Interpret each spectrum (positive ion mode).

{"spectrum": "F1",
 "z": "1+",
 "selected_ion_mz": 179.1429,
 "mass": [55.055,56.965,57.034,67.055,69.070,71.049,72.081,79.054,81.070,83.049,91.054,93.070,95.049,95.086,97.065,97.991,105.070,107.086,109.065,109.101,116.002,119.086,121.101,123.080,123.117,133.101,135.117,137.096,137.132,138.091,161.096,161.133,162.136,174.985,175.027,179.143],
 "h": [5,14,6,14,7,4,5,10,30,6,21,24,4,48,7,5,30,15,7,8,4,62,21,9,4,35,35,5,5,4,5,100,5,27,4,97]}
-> The ion is C12H19O+. (p = 1.00). Retention 288 s.
Annotated peaks: 55.055: C4H7+; 57.034: C3H5O+; 67.055: C5H7+; 69.070: C5H9+; 79.054: C6H7+; 81.070: C6H9+ loss of C6H10O; 83.049: C5H7O+ loss of C7H12; 91.054: C7H7+ loss of C5H12O; 93.070: C7H9+ loss of C5H10O; 95.086: C7H11+ loss of C5H8O; 97.065: C6H9O+ loss of C6H10; 105.070: C8H9+ loss of C4H10O; 107.086: C8H11+ loss of C4H8O; 109.065: C7H9O+ loss of C5H10; 109.101: C8H13+ loss of C4H6O; 119.086: C9H11+ loss of C3H8O; 123.080: C8H11O+ loss of C4H8; 133.101: C10H13+ loss of C2H6O; 135.117: C10H15+ loss of C2H4O; 137.096: C9H13O+ loss of C3H6; 137.132: C10H17+ loss of C2H2O; 161.133: C12H17+ loss of H2O; 179.143: C12H19O+ (precursor)

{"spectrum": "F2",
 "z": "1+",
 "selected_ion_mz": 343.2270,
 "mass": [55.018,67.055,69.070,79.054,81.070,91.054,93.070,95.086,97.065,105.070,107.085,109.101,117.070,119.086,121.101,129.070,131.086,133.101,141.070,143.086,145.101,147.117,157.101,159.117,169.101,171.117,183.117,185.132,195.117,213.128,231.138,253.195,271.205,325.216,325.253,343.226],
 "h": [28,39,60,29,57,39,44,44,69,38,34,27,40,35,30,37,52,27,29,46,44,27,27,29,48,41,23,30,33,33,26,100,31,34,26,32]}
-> Formula only (level 4): ion C22H31O3+; adduct uncertain. Retention 290 s.
Annotated peaks: 55.018: C3H3O+; 67.055: C5H7+; 69.070: C5H9+; 79.054: C6H7+; 81.070: C6H9+; 91.054: C7H7+; 93.070: C7H9+; 95.086: C7H11+; 97.065: C6H9O+; 105.070: C8H9+; 107.085: C8H11+; 109.101: C8H13+; 117.070: C9H9+; 119.086: C9H11+; 129.070: C10H9+; 131.086: C10H11+; 133.101: C10H13+; 141.070: C11H9+; 143.086: C11H11+; 145.101: C11H13+; 147.117: C11H15+; 157.101: C12H13+; 159.117: C12H15+; 169.101: C13H13+; 171.117: C13H15+; 183.117: C14H15+; 185.132: C14H17+; 195.117: C15H15+; 213.128: C15H17O+; 231.138: C15H19O2+; 253.195: C19H25+ loss of C3H6O3; 271.205: C19H27O+ loss of C3H4O2; 325.216: C22H29O2+ loss of H2O; 343.226: C22H31O3+ (precursor)

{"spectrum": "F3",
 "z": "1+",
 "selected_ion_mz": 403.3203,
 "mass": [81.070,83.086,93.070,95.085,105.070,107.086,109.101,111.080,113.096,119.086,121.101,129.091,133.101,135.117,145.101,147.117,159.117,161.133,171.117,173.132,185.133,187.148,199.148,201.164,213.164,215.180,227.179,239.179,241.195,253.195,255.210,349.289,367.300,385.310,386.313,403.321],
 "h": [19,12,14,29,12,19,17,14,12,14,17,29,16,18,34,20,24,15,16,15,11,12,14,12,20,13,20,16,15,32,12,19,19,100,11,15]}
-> The ion is C26H43O3+. Likely class: Steroids and steroid derivatives. (p = 1.00). Retention 290 s.
Annotated peaks: 81.070: C6H9+; 83.086: C6H11+; 93.070: C7H9+; 95.085: C7H11+; 105.070: C8H9+; 107.086: C8H11+; 109.101: C8H13+; 111.080: C7H11O+; 113.096: C7H13O+; 119.086: C9H11+; 129.091: C7H13O2+; 133.101: C10H13+; 135.117: C10H15+; 145.101: C11H13+; 147.117: C11H15+; 159.117: C12H15+; 161.133: C12H17+; 171.117: C13H15+; 173.132: C13H17+; 185.133: C14H17+; 187.148: C14H19+; 199.148: C15H19+; 201.164: C15H21+; 213.164: C16H21+; 215.180: C16H23+; 227.179: C17H23+; 241.195: C18H25+; 255.210: C19H27+; 349.289: C26H37+ loss of 3 H2O; 367.300: C26H39O+ loss of 2 H2O; 385.310: C26H41O2+ loss of H2O; 403.321: C26H43O3+ (precursor)

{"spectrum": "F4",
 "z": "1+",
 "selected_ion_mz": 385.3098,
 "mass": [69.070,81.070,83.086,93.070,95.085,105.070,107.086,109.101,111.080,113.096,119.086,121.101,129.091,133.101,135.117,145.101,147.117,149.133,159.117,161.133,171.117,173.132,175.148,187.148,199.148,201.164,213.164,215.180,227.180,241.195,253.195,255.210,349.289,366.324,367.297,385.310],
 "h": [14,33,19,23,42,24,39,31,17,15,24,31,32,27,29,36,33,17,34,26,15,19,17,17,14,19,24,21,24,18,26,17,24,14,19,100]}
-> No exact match. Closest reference: 24-oxocholesterol (LMST01010133), CC(C)C(=O)CCC(C)C1CCC2C3CC=C4CC(O)CCC4(C)C3CCC12C ([M+H-H2O]+ 383.3308), shifted by +1.9793 (+O -CH2). 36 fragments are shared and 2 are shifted. That gives C26H41O2+. The scaffold is a hypothesis. Possibly an in-source product of F3. Retention 291 s.
Annotated peaks: 69.070: C5H9+; 81.070: C6H9+; 83.086: C6H11+; 93.070: C7H9+; 95.085: C7H11+; 105.070: C8H9+; 107.086: C8H11+; 109.101: C8H13+; 111.080: C7H11O+; 119.086: C9H11+; 129.091: C7H13O2+; 133.101: C10H13+; 135.117: C10H15+; 145.101: C11H13+; 147.117: C11H15+; 149.133: C11H17+; 159.117: C12H15+; 161.133: C12H17+; 171.117: C13H15+; 173.132: C13H17+; 175.148: C13H19+; 187.148: C14H19+; 199.148: C15H19+; 201.164: C15H21+; 213.164: C16H21+; 215.180: C16H23+; 253.195: C19H25+; 255.210: C19H27+; 385.310: C26H41O2+ (precursor)

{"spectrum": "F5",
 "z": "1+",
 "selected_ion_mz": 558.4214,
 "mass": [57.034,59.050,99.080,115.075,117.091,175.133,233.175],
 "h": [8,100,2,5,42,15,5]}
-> PPG (9), CC(O)COC(C)COC(C)COC(C)COC(C)COC(C)COC(C)COC(C)COC(C)CO; C27H56O10, [M+NH4]+. No standard was run. Likely class: Organooxygen compounds. (p = 0.97). Retention 292 s.
Ranked candidates for C27H56O10 [M+NH4]+: PPG (9), CC(O)COC(C)COC(C)COC(C)COC(C)COC(C)COC(C)COC(C)COC(C)CO 0.97; none of these 0.03
Annotated peaks: 57.034: C3H5O+; 59.050: C3H7O+; 115.075: C6H11O2+; 117.091: C6H13O2+; 175.133: C9H19O3+; 233.175: C12H25O4+

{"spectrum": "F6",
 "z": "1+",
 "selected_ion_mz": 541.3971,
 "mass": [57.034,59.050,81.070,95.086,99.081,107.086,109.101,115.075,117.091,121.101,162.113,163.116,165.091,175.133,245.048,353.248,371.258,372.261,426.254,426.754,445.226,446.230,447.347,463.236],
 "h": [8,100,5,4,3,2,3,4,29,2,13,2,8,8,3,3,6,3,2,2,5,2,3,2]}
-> [M+H]+ of C27H56O10. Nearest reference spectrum PPG (9), CC(O)COC(C)COC(C)COC(C)COC(C)COC(C)COC(C)COC(C)COC(C)CO; the fit is partial, so an isomer is as likely. Retention 293 s.
Annotated peaks: 57.034: C3H5O+; 59.050: C3H7O+; 99.081: C6H11O+; 115.075: C6H11O2+; 117.091: C6H13O2+; 175.133: C9H19O3+

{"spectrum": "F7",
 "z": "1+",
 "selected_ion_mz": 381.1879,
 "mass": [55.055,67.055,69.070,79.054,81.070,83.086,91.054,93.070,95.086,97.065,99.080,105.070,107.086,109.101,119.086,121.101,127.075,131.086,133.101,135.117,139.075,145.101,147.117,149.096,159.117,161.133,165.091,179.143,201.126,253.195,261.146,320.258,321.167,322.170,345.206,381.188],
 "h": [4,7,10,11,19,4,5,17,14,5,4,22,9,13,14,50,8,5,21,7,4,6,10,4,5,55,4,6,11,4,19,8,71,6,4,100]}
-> C18H30NaO7+; most likely C18H30O7 as [M+Na]+. No structure assigned. (p = 0.97). Retention 293 s.
Annotated peaks: 55.055: C4H7+; 67.055: C5H7+; 69.070: C5H9+; 79.054: C6H7+; 81.070: C6H9+; 83.086: C6H11+; 91.054: C7H7+; 93.070: C7H9+; 95.086: C7H11+; 97.065: C6H9O+; 99.080: C6H11O+; 105.070: C8H9+; 107.086: C8H11+; 109.101: C8H13+; 119.086: C9H11+; 127.075: C7H11O2+; 131.086: C10H11+; 133.101: C10H13+; 135.117: C10H15+; 139.075: C8H11O2+; 145.101: C11H13+; 147.117: C11H15+; 149.096: C10H13O+; 159.117: C12H15+; 161.133: C12H17+; 165.091: C10H13O2+; 179.143: C12H19O+; 201.126: C12H18NaO+; 261.146: C14H22NaO3+; 321.167: C16H26NaO5+ loss of C2H4O2; 381.188: C18H30NaO7+ (precursor)

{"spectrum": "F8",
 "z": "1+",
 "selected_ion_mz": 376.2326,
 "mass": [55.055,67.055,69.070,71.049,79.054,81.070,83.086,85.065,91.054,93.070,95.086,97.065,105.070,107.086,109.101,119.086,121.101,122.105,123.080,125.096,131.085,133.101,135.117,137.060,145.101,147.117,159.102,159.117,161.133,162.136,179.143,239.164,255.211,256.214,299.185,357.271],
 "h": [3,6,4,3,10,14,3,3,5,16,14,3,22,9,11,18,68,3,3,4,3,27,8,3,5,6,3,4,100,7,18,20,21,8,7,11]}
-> C18H34NO7+; most likely C18H30O7 as [M+NH4]+. No structure assigned. (p = 0.98). Retention 294 s.
Annotated peaks: 67.055: C5H7+; 69.070: C5H9+; 79.054: C6H7+; 81.070: C6H9+; 91.054: C7H7+; 93.070: C7H9+; 95.086: C7H11+; 105.070: C8H9+; 107.086: C8H11+; 109.101: C8H13+; 119.086: C9H11+; 125.096: C8H13O+; 133.101: C10H13+; 135.117: C10H15+; 145.101: C11H13+; 147.117: C11H15+; 161.133: C12H17+; 179.143: C12H19O+; 239.164: C14H23O3+; 299.185: C16H27O5+ loss of C2H7NO2

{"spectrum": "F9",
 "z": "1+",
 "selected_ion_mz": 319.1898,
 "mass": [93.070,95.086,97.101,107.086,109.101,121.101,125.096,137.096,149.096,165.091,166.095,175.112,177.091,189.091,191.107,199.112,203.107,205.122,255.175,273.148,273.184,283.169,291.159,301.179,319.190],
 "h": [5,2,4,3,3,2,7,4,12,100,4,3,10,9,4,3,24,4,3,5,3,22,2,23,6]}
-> The ion is C19H27O4+. (p = 1.00). Retention 294 s.
Annotated peaks: 93.070: C7H9+; 97.101: C7H13+; 125.096: C8H13O+; 137.096: C9H13O+; 149.096: C10H13O+; 165.091: C10H13O2+; 177.091: C11H13O2+; 189.091: C12H13O2+; 203.107: C13H15O2+; 273.148: C17H21O3+ loss of C2H6O; 283.169: C19H23O2+ loss of 2 H2O; 301.179: C19H25O3+ loss of H2O; 319.190: C19H27O4+ (precursor)

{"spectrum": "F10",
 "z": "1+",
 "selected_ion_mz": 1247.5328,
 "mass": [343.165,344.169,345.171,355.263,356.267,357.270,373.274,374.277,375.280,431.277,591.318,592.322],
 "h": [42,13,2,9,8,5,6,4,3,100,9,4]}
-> Unknown. Retention 296 s.

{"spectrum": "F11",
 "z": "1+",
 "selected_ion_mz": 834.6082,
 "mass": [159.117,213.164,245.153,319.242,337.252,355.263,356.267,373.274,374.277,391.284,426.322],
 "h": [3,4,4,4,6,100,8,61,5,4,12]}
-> The ion is C48H84NO10+. (p = 0.95). Retention 297 s.
Annotated peaks: 245.153: C16H21O2+; 337.252: C24H33O+; 355.263: C24H35O2+; 373.274: C24H37O3+; 426.322: C24H44NO5+

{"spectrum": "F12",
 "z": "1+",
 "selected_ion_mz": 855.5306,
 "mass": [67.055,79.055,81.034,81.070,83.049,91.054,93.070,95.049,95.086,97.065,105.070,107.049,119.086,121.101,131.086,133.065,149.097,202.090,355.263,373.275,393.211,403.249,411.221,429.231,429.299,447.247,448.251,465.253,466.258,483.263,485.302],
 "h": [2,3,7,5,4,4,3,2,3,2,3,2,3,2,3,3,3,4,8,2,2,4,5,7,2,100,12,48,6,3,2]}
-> No confident match or formula. Retention 298 s.

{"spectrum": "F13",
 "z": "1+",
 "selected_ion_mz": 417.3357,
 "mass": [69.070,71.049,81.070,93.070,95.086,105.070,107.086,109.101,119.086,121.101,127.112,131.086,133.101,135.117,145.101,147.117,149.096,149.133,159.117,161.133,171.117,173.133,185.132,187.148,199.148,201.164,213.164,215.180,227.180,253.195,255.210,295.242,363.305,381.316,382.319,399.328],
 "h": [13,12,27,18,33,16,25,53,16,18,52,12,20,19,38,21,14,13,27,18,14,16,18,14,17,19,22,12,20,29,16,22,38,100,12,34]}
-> The ion is C27H45O3+. Likely class: Steroids and steroid derivatives. (p = 1.00). Retention 299 s.
Annotated peaks: 69.070: C5H9+; 71.049: C4H7O+; 81.070: C6H9+; 93.070: C7H9+; 95.086: C7H11+; 105.070: C8H9+; 107.086: C8H11+; 109.101: C8H13+; 119.086: C9H11+; 127.112: C8H15O+; 131.086: C10H11+; 133.101: C10H13+; 135.117: C10H15+; 145.101: C11H13+; 147.117: C11H15+; 149.096: C10H13O+; 149.133: C11H17+; 159.117: C12H15+; 161.133: C12H17+; 171.117: C13H15+; 173.133: C13H17+; 185.132: C14H17+; 187.148: C14H19+; 199.148: C15H19+; 201.164: C15H21+; 213.164: C16H21+; 215.180: C16H23+; 227.180: C17H23+; 255.210: C19H27+; 363.305: C27H39+ loss of 3 H2O; 381.316: C27H41O+ loss of 2 H2O

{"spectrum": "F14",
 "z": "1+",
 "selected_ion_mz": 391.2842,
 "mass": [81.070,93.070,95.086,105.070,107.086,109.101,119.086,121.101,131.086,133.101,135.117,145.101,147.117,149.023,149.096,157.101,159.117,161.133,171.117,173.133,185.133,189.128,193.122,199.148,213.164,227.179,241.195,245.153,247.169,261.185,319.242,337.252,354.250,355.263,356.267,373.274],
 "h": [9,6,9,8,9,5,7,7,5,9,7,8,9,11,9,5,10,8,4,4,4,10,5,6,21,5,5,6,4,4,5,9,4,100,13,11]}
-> Neutral formula C24H40O5 ([M+H-H2O]+); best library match cholic acid, SMILES CC(CCC(=O)O)C1CCC2C3C(O)CC4CC(O)CCC4(C)C3CC(O)C12C. Ambiguous: 1beta,3alpha,7alpha-Trihydroxy-5beta-cholan-24-oic Acid (CC(CCC(=O)O)C1CCC2C3C(O)CC4CC(O)CC(O)C4(C)C3CCC12C) fits too. Compound class: Steroids and steroid derivatives. Retention 299 s.
Annotated peaks: 105.070: C8H9+; 107.086: C8H11+; 109.101: C8H13+; 119.086: C9H11+; 131.086: C10H11+; 133.101: C10H13+; 135.117: C10H15+; 145.101: C11H13+; 147.117: C11H15+; 149.096: C10H13O+; 157.101: C12H13+; 159.117: C12H15+; 161.133: C12H17+; 171.117: C13H15+; 173.133: C13H17+; 185.133: C14H17+; 189.128: C13H17O+; 193.122: C12H17O2+; 199.148: C15H19+; 213.164: C16H21+; 227.179: C17H23+; 241.195: C18H25+; 245.153: C16H21O2+; 247.169: C16H23O2+; 261.185: C17H25O2+; 319.242: C24H31+ loss of H8O4; 337.252: C24H33O+ loss of 3 H2O; 355.263: C24H35O2+ loss of 2 H2O; 373.274: C24H37O3+ loss of H2O

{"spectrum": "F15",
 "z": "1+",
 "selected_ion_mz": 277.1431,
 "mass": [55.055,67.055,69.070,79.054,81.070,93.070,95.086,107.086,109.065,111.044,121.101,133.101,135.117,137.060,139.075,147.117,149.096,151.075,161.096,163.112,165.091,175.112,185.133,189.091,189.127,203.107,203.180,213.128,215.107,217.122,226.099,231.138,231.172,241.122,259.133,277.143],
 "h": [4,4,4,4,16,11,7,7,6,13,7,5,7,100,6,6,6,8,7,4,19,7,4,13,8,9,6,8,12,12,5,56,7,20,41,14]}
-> The ion is C16H21O4+. (p = 0.99). Retention 299 s.
Annotated peaks: 67.055: C5H7+; 69.070: C5H9+; 79.054: C6H7+; 81.070: C6H9+; 93.070: C7H9+; 95.086: C7H11+; 107.086: C8H11+; 109.065: C7H9O+; 111.044: C6H7O2+; 133.101: C10H13+; 135.117: C10H15+; 137.060: C8H9O2+; 139.075: C8H11O2+; 147.117: C11H15+; 149.096: C10H13O+; 151.075: C9H11O2+; 161.096: C11H13O+; 163.112: C11H15O+; 165.091: C10H13O2+; 175.112: C12H15O+; 185.133: C14H17+ loss of C2H4O4; 189.091: C12H13O2+ loss of C4H8O2; 189.127: C13H17O+ loss of C3H4O3; 203.107: C13H15O2+ loss of C3H6O2; 213.128: C15H17O+ loss of CH2O2 + H2O; 215.107: C14H15O2+ loss of C2H6O2; 217.122: C14H17O2+ loss of C2H4O2; 231.138: C15H19O2+ loss of CH2O2; 241.122: C16H17O2+ loss of 2 H2O; 259.133: C16H19O3+ loss of H2O; 277.143: C16H21O4+ (precursor)

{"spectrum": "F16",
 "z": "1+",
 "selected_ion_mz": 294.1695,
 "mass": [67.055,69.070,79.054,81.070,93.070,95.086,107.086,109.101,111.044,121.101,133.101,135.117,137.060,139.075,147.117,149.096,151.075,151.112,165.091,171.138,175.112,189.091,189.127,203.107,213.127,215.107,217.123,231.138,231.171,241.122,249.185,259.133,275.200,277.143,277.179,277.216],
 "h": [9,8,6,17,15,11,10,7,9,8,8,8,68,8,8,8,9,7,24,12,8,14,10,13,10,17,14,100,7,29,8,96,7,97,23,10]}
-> C16H24NO4+; most likely C16H20O4 as [M+NH4]+. No structure assigned. (p = 0.96). Retention 299 s.
Ranked candidates for C16H20O4 [M+NH4]+: CC1=C(C)C(=O)C(CCC2(C)CCC(=O)O2)=C(C)C1=O 0.26; none of these 0.74
Annotated peaks: 67.055: C5H7+; 69.070: C5H9+; 79.054: C6H7+; 81.070: C6H9+; 93.070: C7H9+; 95.086: C7H11+; 107.086: C8H11+; 109.101: C8H13+; 111.044: C6H7O2+; 133.101: C10H13+; 135.117: C10H15+; 137.060: C8H9O2+; 139.075: C8H11O2+; 147.117: C11H15+; 149.096: C10H13O+; 151.075: C9H11O2+; 151.112: C10H15O+; 165.091: C10H13O2+; 171.138: C10H19O2+; 175.112: C12H15O+; 189.091: C12H13O2+; 189.127: C13H17O+; 203.107: C13H15O2+ loss of C3H9NO2; 213.127: C15H17O+ loss of CH7NO3; 215.107: C14H15O2+ loss of C2H9NO2; 217.123: C14H17O2+ loss of C2H7NO2; 231.138: C15H19O2+ loss of CH5NO2; 241.122: C16H17O2+ loss of 2 H2O + NH3; 259.133: C16H19O3+ loss of H2O + NH3; 277.143: C16H21O4+ loss of NH3

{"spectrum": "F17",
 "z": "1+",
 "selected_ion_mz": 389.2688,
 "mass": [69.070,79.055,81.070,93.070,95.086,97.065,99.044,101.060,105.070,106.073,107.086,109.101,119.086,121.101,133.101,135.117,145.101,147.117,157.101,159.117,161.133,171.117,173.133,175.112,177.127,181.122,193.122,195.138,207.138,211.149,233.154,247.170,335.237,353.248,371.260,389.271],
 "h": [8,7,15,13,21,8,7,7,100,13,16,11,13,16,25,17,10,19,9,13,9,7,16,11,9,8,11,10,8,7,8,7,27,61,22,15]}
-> The ion is C24H37O4+. Likely class: Steroids and steroid derivatives. (p = 1.00). Retention 300 s.
Ranked candidates: 3-alpha-7-beta-12-keto, CC(CCC(=O)O)C1CCC2C3C(O)CC4CC(O)CCC4(C)C3CC(=O)C12C as [M+H-H2O]+ 0.11; 3,12-Diketocholanic acid, CC(CCC(=O)O)C1CCC2C3CCC4CC(=O)CCC4(C)C3CC(=O)C12C as [M+H]+ 0.04; none of these 0.85
Annotated peaks: 69.070: C5H9+; 79.055: C6H7+; 81.070: C6H9+; 93.070: C7H9+; 95.086: C7H11+; 97.065: C6H9O+; 99.044: C5H7O2+; 101.060: C5H9O2+; 105.070: C8H9+; 107.086: C8H11+; 109.101: C8H13+; 119.086: C9H11+; 133.101: C10H13+; 135.117: C10H15+; 145.101: C11H13+; 147.117: C11H15+; 157.101: C12H13+; 159.117: C12H15+; 161.133: C12H17+; 171.117: C13H15+; 173.133: C13H17+; 175.112: C12H15O+; 177.127: C12H17O+; 181.122: C11H17O2+; 193.122: C12H17O2+; 195.138: C12H19O2+; 207.138: C13H19O2+; 211.149: C16H19+; 233.154: C15H21O2+; 247.170: C16H23O2+; 335.237: C24H31O+ loss of 3 H2O; 353.248: C24H33O2+ loss of 2 H2O; 371.260: C24H35O3+ loss of H2O; 389.271: C24H37O4+ (precursor)

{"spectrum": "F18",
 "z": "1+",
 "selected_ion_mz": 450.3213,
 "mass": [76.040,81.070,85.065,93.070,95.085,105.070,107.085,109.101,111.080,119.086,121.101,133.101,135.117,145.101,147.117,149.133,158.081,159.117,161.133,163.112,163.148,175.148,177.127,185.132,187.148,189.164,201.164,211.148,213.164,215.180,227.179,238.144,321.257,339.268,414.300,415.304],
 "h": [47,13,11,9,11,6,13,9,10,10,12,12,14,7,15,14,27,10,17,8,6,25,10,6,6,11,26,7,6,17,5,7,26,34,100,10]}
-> Neutral formula C26H43NO5 ([M+H]+); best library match Glycoursodeoxycholic acid, SMILES CC(CCC(=O)NCC(=O)O)C1CCC2C3C(O)CC4CC(O)CCC4(C)C3CCC12C. Retention 301 s.
Annotated peaks: 76.040: C2H6NO2+; 81.070: C6H9+; 85.065: C5H9O+; 93.070: C7H9+; 95.085: C7H11+; 105.070: C8H9+; 107.085: C8H11+; 109.101: C8H13+; 119.086: C9H11+; 133.101: C10H13+; 135.117: C10H15+; 145.101: C11H13+; 147.117: C11H15+; 149.133: C11H17+; 158.081: C7H12NO3+; 159.117: C12H15+; 161.133: C12H17+; 163.112: C11H15O+; 163.148: C12H19+; 175.148: C13H19+; 177.127: C12H17O+; 185.132: C14H17+; 187.148: C14H19+; 189.164: C14H21+; 201.164: C15H21+; 211.148: C16H19+; 213.164: C16H21+; 215.180: C16H23+; 227.179: C17H23+; 238.144: C13H20NO3+; 321.257: C24H33+; 339.268: C24H35O+; 414.300: C26H40NO3+ loss of 2 H2O

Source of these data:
Organism: Homo sapiens
Instrument: Q Exactive
Study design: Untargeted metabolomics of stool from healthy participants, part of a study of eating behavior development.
Sample: extract: ethanol-water (9:1); method: C18 RP-UHPLC, Q Exactive, positive mode; clinical group: healthy; material: stool
Dataset: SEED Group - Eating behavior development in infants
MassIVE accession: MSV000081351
